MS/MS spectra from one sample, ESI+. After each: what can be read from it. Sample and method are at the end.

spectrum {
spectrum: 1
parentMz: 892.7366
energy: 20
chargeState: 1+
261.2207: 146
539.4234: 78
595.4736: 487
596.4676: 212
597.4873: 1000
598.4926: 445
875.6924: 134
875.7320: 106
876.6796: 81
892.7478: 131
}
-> Composition C57H98NO6+; not identified further. Confidence 0.99. RT 461 s.
Peak assignments: 261.2207 C18H29O+; 595.4736 C39H63O4+; 596.4676 C38H62NO4+; 597.4873 C39H65O4+; 875.7320 C57H97NO5+•; 892.7478 C57H98NO6+ precursor

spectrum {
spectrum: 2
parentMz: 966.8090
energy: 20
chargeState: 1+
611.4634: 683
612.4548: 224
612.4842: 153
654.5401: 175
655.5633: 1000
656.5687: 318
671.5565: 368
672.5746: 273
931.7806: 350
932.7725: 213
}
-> Ion formula probably C61H108NO7+. Confidence 0.67. RT 462 s.
Peak assignments: 611.4634 C39H63O5+; 612.4842 C35H66NO7+; 655.5633 C43H75O4+; 672.5746 C39H78NO7+; 931.7806 C61H103O6+ (H2O + NH3 lost); 932.7725 C60H102NO6+ (CH6O lost)

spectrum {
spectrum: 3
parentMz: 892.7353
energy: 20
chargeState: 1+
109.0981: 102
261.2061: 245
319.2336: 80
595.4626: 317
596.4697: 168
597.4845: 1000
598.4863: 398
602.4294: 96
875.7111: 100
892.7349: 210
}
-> Composition C57H98NO6+; not identified further. Likely class: Glycerolipids. Confidence 0.95. RT 463 s.
Peak assignments: 261.2061 C14H29O4+; 595.4626 C38H61NO4+•; 596.4697 C38H62NO4+; 597.4845 C39H65O4+; 875.7111 C57H95O6+ (NH3 lost); 892.7349 C57H98NO6+ precursor

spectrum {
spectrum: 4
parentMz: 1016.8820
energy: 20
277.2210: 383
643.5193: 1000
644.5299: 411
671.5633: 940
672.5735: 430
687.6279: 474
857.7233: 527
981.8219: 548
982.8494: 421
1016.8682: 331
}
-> No confident match or formula. RT 463 s.

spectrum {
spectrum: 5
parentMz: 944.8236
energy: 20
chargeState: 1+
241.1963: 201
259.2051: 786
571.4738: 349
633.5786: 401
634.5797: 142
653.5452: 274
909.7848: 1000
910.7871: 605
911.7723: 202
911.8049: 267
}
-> Precursor ion composition C59H110NO7+; no structure assigned. RT 464 s.
Peak assignments: 241.1963 C18H25+; 259.2051 C18H27O+; 571.4738 C37H63O4+; 633.5786 C41H77O4+; 910.7871 C58H104NO6+ (CH6O lost)

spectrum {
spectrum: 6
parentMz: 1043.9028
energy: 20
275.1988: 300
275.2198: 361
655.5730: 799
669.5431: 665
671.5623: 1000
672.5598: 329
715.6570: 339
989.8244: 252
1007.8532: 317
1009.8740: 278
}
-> No annotation. RT 467 s.

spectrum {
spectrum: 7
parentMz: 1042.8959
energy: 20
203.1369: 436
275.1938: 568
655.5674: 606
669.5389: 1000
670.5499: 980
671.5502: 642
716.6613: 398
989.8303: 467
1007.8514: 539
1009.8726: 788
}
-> Unassigned. RT 468 s.

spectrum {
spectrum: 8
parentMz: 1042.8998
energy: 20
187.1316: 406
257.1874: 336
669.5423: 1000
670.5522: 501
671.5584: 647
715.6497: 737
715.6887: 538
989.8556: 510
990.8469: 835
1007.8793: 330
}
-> Unknown. RT 469 s.

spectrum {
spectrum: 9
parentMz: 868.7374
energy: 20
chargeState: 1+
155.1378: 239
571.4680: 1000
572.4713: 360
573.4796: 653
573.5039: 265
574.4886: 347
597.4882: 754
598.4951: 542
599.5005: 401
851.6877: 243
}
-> Level 3: TG 52:6 | C55H94O6 | [M+NH4]+. RT 471 s.
Peak assignments: 597.4882 C39H65O4+; 598.4951 C39H66O4+•; 599.5005 C39H67O4+

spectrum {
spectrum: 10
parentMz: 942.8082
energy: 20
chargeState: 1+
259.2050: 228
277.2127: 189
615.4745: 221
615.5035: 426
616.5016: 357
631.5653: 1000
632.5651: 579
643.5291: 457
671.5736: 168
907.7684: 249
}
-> Composition C59H108NO7+; not identified further. Confidence 0.97. RT 472 s.
Peak assignments: 259.2050 C18H27O+; 631.5653 C41H75O4+; 632.5651 C40H74NO4+; 643.5291 C41H71O5+

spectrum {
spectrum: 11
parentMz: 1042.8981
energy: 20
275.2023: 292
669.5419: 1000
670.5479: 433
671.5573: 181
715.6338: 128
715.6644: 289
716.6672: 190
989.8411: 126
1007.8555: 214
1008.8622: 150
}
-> No confident match or formula. RT 472 s.

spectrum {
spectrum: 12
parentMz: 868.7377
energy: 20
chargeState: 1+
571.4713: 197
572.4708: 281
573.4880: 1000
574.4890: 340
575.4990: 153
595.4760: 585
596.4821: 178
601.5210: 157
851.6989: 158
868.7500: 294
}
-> Composition C55H98NO6+; not identified further. Confidence 0.94. RT 473 s.
Peak assignments: 571.4713 C37H63O4+; 572.4708 C36H62NO4+; 573.4880 C37H65O4+; 601.5210 C39H69O4+

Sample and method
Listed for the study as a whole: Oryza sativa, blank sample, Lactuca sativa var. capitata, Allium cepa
Instrument: Waters Xevo G2 Q-Tof
This injection: tissue: seed; organism: Brassica napus
Title: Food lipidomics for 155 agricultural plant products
